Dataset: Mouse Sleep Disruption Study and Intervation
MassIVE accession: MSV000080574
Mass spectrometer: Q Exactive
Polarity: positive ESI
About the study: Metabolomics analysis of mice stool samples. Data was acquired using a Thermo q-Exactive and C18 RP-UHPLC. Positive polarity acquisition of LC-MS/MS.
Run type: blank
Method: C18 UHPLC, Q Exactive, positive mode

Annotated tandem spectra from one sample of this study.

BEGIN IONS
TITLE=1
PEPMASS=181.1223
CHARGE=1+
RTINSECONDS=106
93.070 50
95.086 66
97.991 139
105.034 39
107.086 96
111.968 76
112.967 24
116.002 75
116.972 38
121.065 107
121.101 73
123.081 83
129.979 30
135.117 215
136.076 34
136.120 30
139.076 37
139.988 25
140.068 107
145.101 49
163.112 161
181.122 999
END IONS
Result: Likely formula C11H16O2 ([M+H]+, ion C11H17O2+).
Peak assignments: m/z 181.122 precursor | m/z 163.112 C11H15O+ (loss of H2O) | m/z 145.101 C11H13+ (loss of 2 H2O) | m/z 139.076 C8H11O2+ (loss of C3H6) | m/z 135.117 C10H15+ (loss of CH2O2) | m/z 123.081 C8H11O+ (loss of C3H6O) | m/z 121.101 C9H13+ (loss of C2H4O2) | m/z 121.065 C8H9O+ (loss of C3H8O) | m/z 107.086 C8H11+ (loss of C3H6O2) | m/z 95.086 C7H11+ (loss of C4H6O2) | m/z 93.070 C7H9+ (loss of C4H8O2)
Possible structures for C11H16O2 [M+H]+ (probability): 0.21 Dihydroactinidiolide, CC1(C)CCCC2(C)OC(=O)C=C12 | 0.79 other

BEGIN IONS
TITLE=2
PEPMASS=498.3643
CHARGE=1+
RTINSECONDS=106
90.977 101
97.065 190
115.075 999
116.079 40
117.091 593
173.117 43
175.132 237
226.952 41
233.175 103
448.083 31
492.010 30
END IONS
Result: Likely formula C24H48O9 ([M+NH4]+, ion C24H52NO9+).
Peak assignments: m/z 233.175 C12H25O4+ | m/z 175.132 C9H19O3+ | m/z 173.117 C9H17O3+ | m/z 117.091 C6H13O2+ | m/z 115.075 C6H11O2+ | m/z 97.065 C6H9O+

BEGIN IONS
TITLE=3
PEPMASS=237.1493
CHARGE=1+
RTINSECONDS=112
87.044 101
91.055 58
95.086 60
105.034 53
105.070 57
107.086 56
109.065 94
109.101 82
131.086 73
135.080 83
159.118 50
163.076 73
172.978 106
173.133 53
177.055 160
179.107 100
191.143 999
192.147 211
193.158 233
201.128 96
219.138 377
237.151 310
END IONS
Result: The ion is C14H21O3+.
Peak assignments: m/z 237.151 precursor | m/z 219.138 C14H19O2+ (loss of H2O) | m/z 201.128 C14H17O+ (loss of 2 H2O) | m/z 193.158 C13H21O+ (loss of CO2) | m/z 191.143 C13H19O+ (loss of CH2O2) | m/z 179.107 C11H15O2+ (loss of C3H6O) | m/z 173.133 C13H17+ (loss of CH2O2 + H2O) | m/z 163.076 C10H11O2+ (loss of C4H10O) | m/z 159.118 C12H15+ (loss of C2H6O3) | m/z 135.080 C9H11O+ | m/z 131.086 C10H11+ | m/z 109.101 C8H13+ | m/z 109.065 C7H9O+ | m/z 107.086 C8H11+ | m/z 105.070 C8H9+ | m/z 105.034 C7H5O+ | m/z 95.086 C7H11+ | m/z 91.055 C7H7+ | m/z 87.044 C4H7O2+

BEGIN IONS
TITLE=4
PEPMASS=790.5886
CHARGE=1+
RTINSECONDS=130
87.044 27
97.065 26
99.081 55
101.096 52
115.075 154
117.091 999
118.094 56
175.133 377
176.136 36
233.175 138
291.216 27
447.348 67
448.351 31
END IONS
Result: Likely formula C39H80O14 ([M+NH4]+, ion C39H84NO14+). Class: Organooxygen compounds.
Peak assignments: m/z 233.175 C12H25O4+ | m/z 175.133 C9H19O3+ | m/z 117.091 C6H13O2+ | m/z 115.075 C6H11O2+ | m/z 101.096 C6H13O+ | m/z 99.081 C6H11O+
Possible structures for C39H80O14 [M+NH4]+ (probability): 0.62 CC(O)COC(C)COC(C)COC(C)COC(C)COC(C)COC(C)COC(C)COC(C)COC(C)COC(C)COC(C)COC(C)CO | 0.38 other

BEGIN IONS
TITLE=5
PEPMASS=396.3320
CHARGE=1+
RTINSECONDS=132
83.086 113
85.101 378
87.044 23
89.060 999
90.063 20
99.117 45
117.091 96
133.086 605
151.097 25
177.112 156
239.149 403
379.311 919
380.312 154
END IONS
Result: Likely formula C20H42O6 ([M+NH4]+, ion C20H46NO6+). Class: Organooxygen compounds.
Peak assignments: m/z 239.149 C10H23O6+ | m/z 177.112 C8H17O4+ | m/z 133.086 C6H13O3+ | m/z 117.091 C6H13O2+ | m/z 99.117 C7H15+ | m/z 89.060 C4H9O2+ | m/z 85.101 C6H13+ | m/z 83.086 C6H11+
Possible structures for C20H42O6 [M+NH4]+ (probability): 0.27 2-[2-[2-[2-(2-decoxyethoxy)ethoxy]ethoxy]ethoxy]ethanol, CCCCCCCCCCOCCOCCOCCOCCOCCO | 0.07 CCCCCCC(C)CCOCCOCCOCCOCCOCCO | 0.06 CCC(C)CCCCCCOCCOCCOCCOCCOCCO | 0.05 CC(C)CCCC(C)CCOCCOCCOCCOCCOCCO | 0.03 CC(C)CCCCCCCOCCOCCOCCOCCOCCO | 0.52 other
